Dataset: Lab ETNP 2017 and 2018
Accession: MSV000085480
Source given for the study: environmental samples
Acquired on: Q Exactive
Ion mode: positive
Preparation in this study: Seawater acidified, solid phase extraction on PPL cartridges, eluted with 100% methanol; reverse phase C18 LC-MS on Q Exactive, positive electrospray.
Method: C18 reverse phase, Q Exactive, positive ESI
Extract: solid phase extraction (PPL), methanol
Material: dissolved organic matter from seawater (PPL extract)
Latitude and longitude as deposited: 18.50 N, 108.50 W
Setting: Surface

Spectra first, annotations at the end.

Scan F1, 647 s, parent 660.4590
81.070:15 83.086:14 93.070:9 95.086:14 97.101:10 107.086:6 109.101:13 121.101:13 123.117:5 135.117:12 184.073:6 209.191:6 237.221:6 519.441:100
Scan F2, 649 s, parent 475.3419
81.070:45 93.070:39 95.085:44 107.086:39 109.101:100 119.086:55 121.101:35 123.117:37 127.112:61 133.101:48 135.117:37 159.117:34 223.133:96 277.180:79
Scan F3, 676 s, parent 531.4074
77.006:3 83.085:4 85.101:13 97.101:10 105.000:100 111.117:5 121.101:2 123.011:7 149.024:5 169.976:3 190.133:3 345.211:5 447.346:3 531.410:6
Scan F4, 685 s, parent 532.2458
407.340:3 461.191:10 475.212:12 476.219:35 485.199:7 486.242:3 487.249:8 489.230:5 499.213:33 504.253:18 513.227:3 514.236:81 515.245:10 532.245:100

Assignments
F1 (660.4590): Fragments: 519.441 C33H59O4+, 83.086 C6H11+, 81.070 C6H9+. Ion formula C35H67NO8P+; adduct and structure open. Likely class: Glycerophospholipids.
F2 (475.3419): Fragment formulas: 277.180 C17H25O3+, 223.133 C13H19O3+, 109.101 C8H13+. Ion formula C29H47O5+; adduct and structure open.
F3 (531.4074): C30H59O5S+; most likely C30H58O5S as [M+H]+. No structure assigned.
Possible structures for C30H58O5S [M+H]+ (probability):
0.44 Didodecyl 3,3'-sulphinylbispropionate, CCCCCCCCCCCCOC(=O)CC[S+]([O-])CCC(=O)OCCCCCCCCCCCC
0.04 CCCCCCCCCCCCOC(=O)CCSCCC(=O)OCCCCCCC(O)CCCCC
0.03 CCCCCCCCCCCCOC(=O)CCSCC(O)C(=O)OCCCCCCCCCCCC
0.03 CCCCCCCCCCCCOC(=O)CCSCCC(=O)OCCCCCCCCCCCCO (in silico)
0.46 none of these
F4 (532.2458): Level 4: C28H30FN7O3 | [M+H]+.
